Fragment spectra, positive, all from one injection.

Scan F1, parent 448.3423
mz 128.0704 | i 51 | ann C6H10NO2+ / mz 161.1319 | i 92 | ann C12H17+ / mz 255.2109 | i 72 | ann C19H27+ (loss of C8H19NO4) / mz 273.2211 | i 157 | ann C19H29O+ (loss of C8H17NO3) / mz 430.3314 | i 999 | ann C27H44NO3+ (loss of H2O) / mz 431.3344 | i 293 / mz 432.3385 | i 44 / mz 448.3412 | i 63 | ann C27H46NO4+ (precursor)
Result: The ion is C27H46NO4+. Likely class: Steroids and steroid derivatives. Retention 4.6 min.

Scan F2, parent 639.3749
mz 301.1551 | i 114 | ann C17H21N2O3+ / mz 329.1492 | i 58 | ann C18H21N2O4+ / mz 343.1654 | i 140 | ann C19H23N2O4+ / mz 344.1729 | i 401 | ann C19H24N2O4+• / mz 345.1766 | i 89 / mz 468.2495 | i 999 | ann C26H34N3O5+ (loss of C9H17NO2) / mz 469.2532 | i 356 / mz 470.2571 | i 55 /
mz 593.3328 | i 782 | ann C33H45N4O6+ (loss of C2H6O) / mz 594.3362 | i 303 / mz 595.3397 | i 52
Result: C35H51N4O7+; most likely C35H50N4O7 as [M+H]+. No structure assigned. Likely class: Tetrapyrroles and derivatives. Retention 4.8 min.

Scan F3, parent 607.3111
mz 123.0427 | i 97 / mz 123.0772 | i 43 / mz 137.0558 | i 48 / mz 180.1017 | i 396 | ann C10H14NO2+ / mz 181.0843 | i 55 / mz 181.1038 | i 42 / mz 197.0765 | i 48 / mz 209.0798 | i 86 /
mz 255.1202 | i 66 / mz 267.1205 | i 41 / mz 271.1095 | i 49 / mz 297.1270 | i 43 | ann C22H17O+ / mz 301.1541 | i 288 | ann C17H21N2O3+ / mz 302.1547 | i 93 / mz 303.1689 | i 319 | ann C17H23N2O3+ / mz 315.1339 | i 200 | ann C17H19N2O4+ /
mz 316.1369 | i 65 / mz 317.1485 | i 999 | ann C17H21N2O4+ / mz 318.1526 | i 157 / mz 319.1567 | i 46 / mz 343.1702 | i 42 | ann C24H23O2+ / mz 482.2302 | i 71 | ann C31H32NO4+ (loss of C2H11N3O3)
Result: C33H43N4O7+; most likely C33H42N4O7 as [M+H]+. No structure assigned. Likely class: Tetrapyrroles and derivatives. Retention 4.8 min.
Possible structures for C33H42N4O7 [M+H]+ (probability): C=CC1=C(C)C(Cc2[nH]c(Cc3[nH]c(C=C4NC(=O)C(C)C4CC)c(C)c3CCC(=O)O)c(CC(O)C(=O)O)c2C)NC1=O (0.08) | C=CC1=C(C)C(Cc2[nH]c(Cc3[nH]c(C=C4NC(=O)C(C)C4CCO)c(C)c3CCC(=O)O)c(CCC(=O)O)c2C)NC1=O (0.04) | C=CC1=C(C)C(Cc2[nH]c(Cc3[nH]c(C=C4NC(=O)C(C)C4C(C)O)c(C)c3CCC(=O)O)c(CCC(=O)O)c2C)NC1=O (0.04) | CC=C1C(=O)NC(Cc2[nH]c(Cc3[nH]c(C=C4NC(=O)C(C)C4CC)c(C)c3CCC(=O)O)c(CCC(=O)O)c2C)C1=CO (0.03) | other (0.81)

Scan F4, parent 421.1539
mz 159.0921 | i 42 / mz 169.0538 | i 76 / mz 180.0809 | i 109 | ann C13H10N+ / mz 190.0630 | i 77 / mz 192.0771 | i 118 / mz 205.0763 | i 62 / mz 206.0842 | i 128 / mz 207.0914 | i 999 | ann C14H11N2+ /
mz 208.0951 | i 95 / mz 235.0985 | i 63 / mz 258.1013 | i 53 | ann C17H12N3+ (loss of C5H10ClN3O) / mz 322.1353 | i 45 / mz 339.1598 | i 75 | ann C22H19N4+ (loss of H3ClN2O) / mz 360.1252 | i 76
Result: C22H21ClN6O, seen as [M+H]+. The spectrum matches Losartan Carboxaldehyde, CCCCc1nc(Cl)c(C=O)n1Cc1ccc(-c2ccccc2-c2nn[nH]n2)cc1 (MSI level 2). Compound class: Azoles. Retention 4.9 min.

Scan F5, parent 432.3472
mz 123.0403 | i 42 / mz 123.0799 | i 50 / mz 147.1146 | i 42 / mz 161.1325 | i 159 | ann C12H17+ / mz 169.0865 | i 45 | ann C9H13O3+ / mz 180.1006 | i 45 | ann C10H14NO2+ / mz 255.2131 | i 221 / mz 273.2202 | i 554 | ann C19H29O+ (loss of C8H17NO2) /
mz 274.2253 | i 157 / mz 385.3100 | i 58 | ann C26H41O2+ (loss of CH5NO) / mz 414.3369 | i 999 | ann C27H44NO2+ (loss of H2O) / mz 415.3381 | i 202 / mz 416.3438 | i 73 / mz 432.3482 | i 111 | ann C27H46NO3+ (precursor)
Result: C27H46NO3+; most likely C27H45NO3 as [M+H]+. No structure assigned. Likely class: Steroids and steroid derivatives. Retention 5.0 min.
Possible structures for C27H45NO3 [M+H]+ (probability): CC1CNC2(OC3CC4C5CCC6CC(O)CCC6(C)C5CCC4(C)C3C2C)C(O)C1 (0.09) | CC1CNC2C(C)C3C(CC4C5CCC6CC(O)CCC6(C)C5CCC43C)OC2(O)C1 (0.04) | CC1CNC2(CC1O)OC1CC3C4CCC5CC(O)CCC5(C)C4CCC3(C)C1C2C (0.04) | other (0.83)

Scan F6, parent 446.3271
mz 107.0854 | i 63 | ann C8H11+ / mz 113.0579 | i 68 / mz 123.0794 | i 137 / mz 145.0997 | i 75 / mz 156.1018 | i 153 | ann C8H14NO2+ / mz 161.1328 | i 219 | ann C12H17+ / mz 180.0822 | i 73 / mz 180.1015 | i 107 | ann C10H14NO2+ /
mz 181.0845 | i 119 / mz 207.0920 | i 169 / mz 255.2087 | i 69 / mz 271.2060 | i 282 | ann C19H27O+ (loss of C8H17NO3) / mz 272.2098 | i 69 / mz 273.2206 | i 109 | ann C19H29O+ (loss of C8H15NO3) / mz 274.2200 | i 63 / mz 293.2036 | i 67 /
mz 381.2817 | i 70 / mz 414.3383 | i 67 / mz 428.3161 | i 999 | ann C27H42NO3+ (loss of H2O) / mz 429.3209 | i 175 / mz 430.3326 | i 142 / mz 446.3228 | i 183 | ann C27H44NO4+ (precursor)
Result: The ion is C27H44NO4+. Retention 5.0 min.

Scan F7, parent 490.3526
mz 123.0799 | i 59 / mz 135.0803 | i 364 | ann C9H11O+ / mz 145.1012 | i 43 | ann C11H13+ / mz 147.0798 | i 99 | ann C10H11O+ / mz 147.1166 | i 76 | ann C11H15+ / mz 149.0959 | i 143 | ann C10H13O+ / mz 159.1175 | i 44 / mz 161.1323 | i 304 | ann C12H17+ /
mz 162.1348 | i 49 / mz 255.2109 | i 348 | ann C19H27+ / mz 256.2144 | i 85 / mz 273.2212 | i 999 | ann C19H29O+ / mz 274.2242 | i 202 / mz 383.2934 | i 124 | ann C26H39O2+ (loss of C3H9NO3) / mz 395.2942 | i 109 | ann C27H39O2+ (loss of C2H9NO3) / mz 412.3204 | i 468 | ann C27H42NO2+ (loss of C2H6O3) /
mz 413.3250 | i 138 / mz 443.3154 | i 293 | ann C28H43O4+ (loss of CH5NO) / mz 444.3182 | i 88 / mz 472.3410 | i 82 | ann C29H46NO4+ (loss of H2O)
Result: The ion is C29H48NO5+. Likely class: Steroids and steroid derivatives. Retention 5.0 min.

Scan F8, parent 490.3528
mz 123.0792 | i 74 / mz 135.0806 | i 345 | ann C9H11O+ / mz 147.0807 | i 148 | ann C10H11O+ / mz 147.1160 | i 66 | ann C11H15+ / mz 149.0952 | i 155 | ann C10H13O+ / mz 161.1317 | i 344 | ann C12H17+ / mz 162.1343 | i 66 / mz 163.1124 | i 62 /
mz 197.0792 | i 87 / mz 209.0782 | i 111 / mz 255.2092 | i 283 | ann C19H27+ / mz 256.2133 | i 98 / mz 271.2071 | i 58 / mz 273.2210 | i 999 | ann C19H29O+ / mz 274.2245 | i 169 / mz 383.2957 | i 119 /
mz 395.2927 | i 79 | ann C27H39O2+ (loss of C2H9NO3) / mz 412.3210 | i 483 | ann C27H42NO2+ (loss of C2H6O3) / mz 413.3246 | i 147 / mz 443.3159 | i 240 | ann C28H43O4+ (loss of CH5NO) / mz 444.3174 | i 95 / mz 472.3423 | i 85 | ann C29H46NO4+ (loss of H2O)
Result: C29H48NO5+; most likely C29H47NO5 as [M+H]+. No structure assigned. Likely class: Steroids and steroid derivatives. Retention 5.0 min.
Possible structures for C29H47NO5 [M+H]+ (probability): CC(=O)OC1CC(CO)CNC12OC1CC3C4CCC5CC(O)CCC5(C)C4CCC3(C)C1C2C (in silico) (0.10) | other (0.90)

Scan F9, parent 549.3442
mz 299.1756 | i 482 | ann C18H23N2O2+ / mz 300.1830 | i 999 | ann C18H24N2O2+• / mz 301.1898 | i 601 | ann C18H25N2O2+ / mz 302.1941 | i 103 / mz 424.2594 | i 567 | ann C25H34N3O3+ (loss of C7H11NO) / mz 425.2659 | i 312 / mz 426.2738 | i 400 | ann C25H36N3O3+ (loss of C7H9NO) / mz 427.2776 | i 112 /
mz 549.3434 | i 644 | ann C32H45N4O4+ (precursor)
Result: C32H45N4O4+; most likely C32H44N4O4 as [M+H]+. No structure assigned. Likely class: Tetrapyrroles and derivatives. Retention 5.1 min.

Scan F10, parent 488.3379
mz 135.0799 | i 338 | ann C9H11O+ / mz 147.1176 | i 110 / mz 149.0956 | i 158 | ann C10H13O+ / mz 161.1322 | i 307 | ann C12H17+ / mz 209.0789 | i 159 / mz 253.1943 | i 176 | ann C19H25+ / mz 255.2112 | i 364 | ann C19H27+ / mz 271.2044 | i 241 | ann C19H27O+ /
mz 273.2206 | i 999 | ann C19H29O+ / mz 274.2255 | i 191 / mz 381.2779 | i 211 | ann C26H37O2+ (loss of C3H9NO3) / mz 382.2819 | i 117 / mz 383.2937 | i 117 | ann C26H39O2+ (loss of C3H7NO3) / mz 395.2957 | i 114 | ann C27H39O2+ (loss of C2H7NO3) / mz 410.3023 | i 188 / mz 411.3088 | i 129 | ann C24H43O5+ (loss of C5H3N) /
mz 412.3214 | i 417 | ann C27H42NO2+ (loss of C2H4O3) / mz 428.3166 | i 696 | ann C27H42NO3+ (loss of C2H4O2) / mz 429.3187 | i 333 / mz 430.3284 | i 179 | ann C27H44NO3+ (loss of C2H2O2) / mz 443.3148 | i 280 | ann C28H43O4+ (loss of CH3NO) / mz 488.3366 | i 294 | ann C29H46NO5+ (precursor)
Result: The ion is C29H46NO5+. Likely class: Steroids and steroid derivatives. Retention 5.1 min.

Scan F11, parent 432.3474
mz 97.0640 | i 67 | ann C6H9O+ / mz 100.0220 | i 41 / mz 112.0752 | i 88 | ann C6H10NO+ / mz 119.0857 | i 46 | ann C9H11+ / mz 123.0811 | i 67 / mz 144.0438 | i 69 | ann C9H6NO+ / mz 149.0960 | i 55 | ann C10H13O+ / mz 161.1327 | i 144 | ann C12H17+ /
mz 207.1107 | i 54 / mz 255.2085 | i 123 / mz 271.2047 | i 50 | ann C19H27O+ (loss of C8H19NO2) / mz 273.2208 | i 416 | ann C19H29O+ (loss of C8H17NO2) / mz 274.2235 | i 85 / mz 412.3202 | i 41 / mz 414.3362 | i 999 | ann C27H44NO2+ (loss of H2O) / mz 415.3389 | i 238 /
mz 416.3417 | i 64 / mz 432.3469 | i 151 | ann C27H46NO3+ (precursor)
Result: C27H46NO3+; most likely C27H45NO3 as [M+H]+. No structure assigned. Likely class: Steroids and steroid derivatives. Retention 5.1 min.
Possible structures for C27H45NO3 [M+H]+ (probability): CC1CNC2(OC3CC4C5CCC6CC(O)CCC6(C)C5CCC4(C)C3C2C)C(O)C1 (0.09) | CC1CNC2C(C)C3C(CC4C5CCC6CC(O)CCC6(C)C5CCC43C)OC2(O)C1 (0.04) | CC1CNC2(CC1O)OC1CC3C4CCC5CC(O)CCC5(C)C4CCC3(C)C1C2C (0.04) | other (0.83)

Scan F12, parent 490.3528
mz 121.0641 | i 54 | ann C8H9O+ / mz 147.1159 | i 57 | ann C11H15+ / mz 161.0960 | i 63 | ann C11H13O+ / mz 161.1323 | i 265 | ann C12H17+ / mz 165.0908 | i 77 | ann C10H13O2+ / mz 178.1223 | i 41 | ann C11H16NO+ / mz 179.1064 | i 43 | ann C11H15O2+ / mz 255.2117 | i 212 /
mz 256.2154 | i 54 / mz 273.2210 | i 554 | ann C19H29O+ / mz 274.2243 | i 138 / mz 383.2956 | i 318 | ann C26H39O2+ (loss of C3H9NO3) / mz 384.3003 | i 90 / mz 412.3214 | i 364 | ann C27H42NO2+ (loss of C2H6O3) / mz 413.3225 | i 119 / mz 430.3314 | i 999 | ann C27H44NO3+ (loss of C2H4O2) /
mz 431.3357 | i 327 / mz 472.3424 | i 159 | ann C29H46NO4+ (loss of H2O) / mz 473.3449 | i 66 / mz 490.3526 | i 440 | ann C29H48NO5+ (precursor)
Result: C29H48NO5+; most likely C29H47NO5 as [M+H]+. No structure assigned. Likely class: Steroids and steroid derivatives. Retention 5.2 min.
Possible structures for C29H47NO5 [M+H]+ (probability): CC(=O)OC1CC(CO)CNC12OC1CC3C4CCC5CC(O)CCC5(C)C4CCC3(C)C1C2C (in silico) (0.15) | CC(=O)OC1CCC2(C)C(CCC3C2CCC2(C)C3CC3OC4(NCC(CO)CC4O)C(C)C32)C1 (in silico) (0.03) | other (0.82)

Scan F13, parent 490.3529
mz 121.0644 | i 61 | ann C8H9O+ / mz 161.0957 | i 51 | ann C11H13O+ / mz 161.1323 | i 194 | ann C12H17+ / mz 165.0909 | i 59 | ann C10H13O2+ / mz 178.1223 | i 46 | ann C11H16NO+ / mz 255.2110 | i 185 | ann C19H27+ / mz 273.2216 | i 519 | ann C19H29O+ / mz 274.2250 | i 111 /
mz 383.2949 | i 296 | ann C26H39O2+ (loss of C3H9NO3) / mz 384.2984 | i 92 / mz 412.3212 | i 327 | ann C27H42NO2+ (loss of C2H6O3) / mz 413.3241 | i 107 / mz 430.3318 | i 999 | ann C27H44NO3+ (loss of C2H4O2) / mz 431.3355 | i 315 / mz 432.3381 | i 46 / mz 472.3419 | i 144 | ann C29H46NO4+ (loss of H2O) /
mz 473.3457 | i 52 / mz 490.3528 | i 391 | ann C29H48NO5+ (precursor)
Result: C29H48NO5+; most likely C29H47NO5 as [M+H]+. No structure assigned. Likely class: Steroids and steroid derivatives. Retention 5.2 min.
Possible structures for C29H47NO5 [M+H]+ (probability): CC(=O)OC1CC(CO)CNC12OC1CC3C4CCC5CC(O)CCC5(C)C4CCC3(C)C1C2C (in silico) (0.15) | CC(=O)OC1CCC2(C)C(CCC3C2CCC2(C)C3CC3OC4(NCC(CO)CC4O)C(C)C32)C1 (in silico) (0.03) | other (0.82)

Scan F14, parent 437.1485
mz 153.0695 | i 77 | ann C12H9+ / mz 178.0771 | i 126 | ann C14H10+• / mz 180.0805 | i 354 | ann C13H10N+ / mz 181.0837 | i 52 / mz 190.0648 | i 290 | ann C14H8N+ / mz 191.0705 | i 86 / mz 192.0688 | i 87 / mz 206.0836 | i 194 | ann C14H10N2+• /
mz 207.0914 | i 999 | ann C14H11N2+ / mz 208.0947 | i 136 / mz 235.0977 | i 252 | ann C14H11N4+
Result: Neutral formula C22H21ClN6O2 ([M+H]+); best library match Losartan carboxylic acid, SMILES c1cc(-c2ccccc2-c2nn[nH]n2)ccc1Cn1c(CCCC)nc(Cl)c1C(=O)O. Belongs to Benzene and substituted derivatives. Retention 5.6 min.

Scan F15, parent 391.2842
mz 107.0849 | i 288 | ann C8H11+ / mz 119.0847 | i 295 | ann C9H11+ / mz 121.1013 | i 267 | ann C9H13+ / mz 133.1006 | i 343 | ann C10H13+ / mz 135.1152 | i 206 / mz 145.1010 | i 311 | ann C11H13+ / mz 147.1163 | i 471 | ann C11H15+ / mz 159.1169 | i 261 | ann C12H15+ /
mz 161.1325 | i 704 | ann C12H17+ / mz 173.1331 | i 196 / mz 187.1467 | i 200 | ann C14H19+ / mz 199.1485 | i 343 | ann C15H19+ (loss of C9H20O4) / mz 201.1637 | i 460 | ann C15H21+ (loss of C9H18O4) / mz 213.1646 | i 346 / mz 215.1791 | i 606 | ann C16H23+ (loss of C8H16O4) / mz 227.1785 | i 260 | ann C17H23+ (loss of C7H16O4) /
mz 309.2579 | i 745 | ann C23H33+ (loss of CH6O4) / mz 319.2398 | i 262 | ann C24H31+ (loss of H8O4) / mz 327.2680 | i 740 | ann C23H35O+ (loss of CH2O2 + H2O) / mz 337.2519 | i 464 | ann C24H33O+ (loss of 3 H2O) / mz 355.2633 | i 999 | ann C24H35O2+ (loss of 2 H2O) / mz 373.2754 | i 207
Result: Level 2: 12-Ketolithocholic acid | C24H38O4 | [M+H]+ | CC(CCC(=O)O)C1CCC2C3CCC4CC(O)CCC4(C)C3CC(=O)C12C. Class: Lipids and lipid-like molecules > Steroids and steroid derivatives. Retention 6.0 min.

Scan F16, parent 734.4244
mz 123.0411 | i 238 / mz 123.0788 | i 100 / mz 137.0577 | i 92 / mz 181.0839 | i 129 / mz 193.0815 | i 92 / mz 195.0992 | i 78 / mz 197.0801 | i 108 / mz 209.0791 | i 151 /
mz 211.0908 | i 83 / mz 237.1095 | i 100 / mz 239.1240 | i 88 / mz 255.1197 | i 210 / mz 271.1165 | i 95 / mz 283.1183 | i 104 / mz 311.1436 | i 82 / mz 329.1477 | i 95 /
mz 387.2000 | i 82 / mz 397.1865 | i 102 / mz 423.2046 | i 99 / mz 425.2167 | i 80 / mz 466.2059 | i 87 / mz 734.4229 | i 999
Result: No annotation. Retention 6.0 min.

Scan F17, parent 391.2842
mz 107.0850 | i 111 | ann C8H11+ / mz 119.0854 | i 87 | ann C9H11+ / mz 133.1008 | i 139 | ann C10H13+ / mz 145.1007 | i 670 | ann C11H13+ / mz 147.1160 | i 191 | ann C11H15+ / mz 149.1319 | i 294 | ann C11H17+ / mz 159.1161 | i 169 | ann C12H15+ / mz 161.1321 | i 122 | ann C12H17+ /
mz 187.1479 | i 99 | ann C14H19+ / mz 199.1483 | i 270 | ann C15H19+ (loss of C9H20O4) / mz 201.1633 | i 214 | ann C15H21+ (loss of C9H18O4) / mz 213.1635 | i 196 | ann C16H21+ (loss of C8H18O4) / mz 215.1796 | i 235 | ann C16H23+ (loss of C8H16O4) / mz 227.1423 | i 91 / mz 227.1794 | i 118 | ann C17H23+ (loss of C7H16O4) / mz 245.1533 | i 91 | ann C16H21O2+ (loss of C8H18O2) /
mz 309.2575 | i 999 | ann C23H33+ (loss of CH6O4) / mz 310.2614 | i 226 / mz 319.2435 | i 111 / mz 337.2519 | i 222 | ann C24H33O+ (loss of 3 H2O) / mz 355.2628 | i 505 | ann C24H35O2+ (loss of 2 H2O) / mz 356.2663 | i 107
Result: 12-Ketolithocholic acid, C24H38O4, [M+H]+, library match (level 2). SMILES C12(C)C(=O)CC3C(CCC4CC(O)CCC43C)C1CCC2C(C)CCC(=O)O. Class: Lipids and lipid-like molecules / Steroids and steroid derivatives. Retention 6.2 min.

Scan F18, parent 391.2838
mz 107.0844 | i 280 | ann C8H11+ / mz 119.0846 | i 246 | ann C9H11+ / mz 131.0853 | i 196 | ann C10H11+ / mz 133.1003 | i 297 | ann C10H13+ / mz 145.1012 | i 975 | ann C11H13+ / mz 147.1169 | i 907 | ann C11H15+ / mz 148.1178 | i 172 / mz 149.1323 | i 352 | ann C11H17+ /
mz 159.1163 | i 252 | ann C12H15+ / mz 161.1324 | i 223 | ann C12H17+ / mz 185.1319 | i 181 | ann C14H17+ / mz 199.1471 | i 451 | ann C15H19+ (loss of C9H20O4) / mz 201.1637 | i 261 | ann C15H21+ (loss of C9H18O4) / mz 213.1630 | i 418 | ann C16H21+ (loss of C8H18O4) / mz 215.1795 | i 189 | ann C16H23+ (loss of C8H16O4) / mz 307.2427 | i 182 /
mz 309.2579 | i 999 | ann C23H33+ (loss of CH6O4) / mz 310.2614 | i 280 / mz 325.2525 | i 513 / mz 337.2520 | i 209 | ann C24H33O+ (loss of 3 H2O) / mz 353.2474 | i 192 / mz 355.2623 | i 501 | ann C24H35O2+ (loss of 2 H2O)
Result: Formula C24H38O4, ion [M+H]+. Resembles 12-Ketolithocholic acid (CC(CCC(=O)O)C1CCC2C3CCC4CC(O)CCC4(C)C3CC(=O)C12C) but not peak for peak; possibly an isomer. Compound class: Lipids and lipid-like molecules / Steroids and steroid derivatives. Retention 6.2 min.

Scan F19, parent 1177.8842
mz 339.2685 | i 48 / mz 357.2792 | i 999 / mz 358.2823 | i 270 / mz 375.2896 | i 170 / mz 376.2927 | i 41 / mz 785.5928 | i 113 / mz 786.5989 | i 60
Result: Unassigned. Retention 6.5 min.

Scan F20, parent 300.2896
mz 79.0538 | i 158 | ann C6H7+ / mz 81.0696 | i 473 | ann C6H9+ / mz 93.0691 | i 298 | ann C7H9+ / mz 95.0846 | i 536 | ann C7H11+ / mz 97.0648 | i 211 | ann C6H9O+ / mz 105.0695 | i 158 | ann C8H9+ (loss of C10H29NO2) / mz 106.0874 | i 210 / mz 107.0849 | i 386 | ann C8H11+ (loss of C10H27NO2) /
mz 109.1013 | i 153 | ann C8H13+ (loss of C10H25NO2) / mz 113.0605 | i 155 / mz 119.0870 | i 142 / mz 121.0987 | i 258 / mz 123.0794 | i 308 / mz 125.0612 | i 203 / mz 135.1168 | i 247 | ann C10H15+ (loss of C8H23NO2) / mz 145.0997 | i 171 /
mz 161.0958 | i 144 / mz 207.1453 | i 160 / mz 240.2728 | i 161 / mz 264.2691 | i 241 | ann C18H34N+ (loss of 2 H2O) / mz 282.2794 | i 999 | ann C18H36NO+ (loss of H2O) / mz 283.2854 | i 220
Result: C18H38NO2+; most likely C18H37NO2 as [M+H]+. No structure assigned. Retention 6.5 min.

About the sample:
Study organism: Homo sapiens
Instrument: maXis
Preparation in this study: Ethanol extraction of food, fecal and plasma samples; C18 reversed-phase UHPLC, positive polarity, Bruker maXis Impact qTOF LC-MS/MS.
Extract: ethanol
Method: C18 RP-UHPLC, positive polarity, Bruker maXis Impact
Study: CIAO C18-LC-MS/MS Positive Polarity
Keywords: fecal, plasma, food
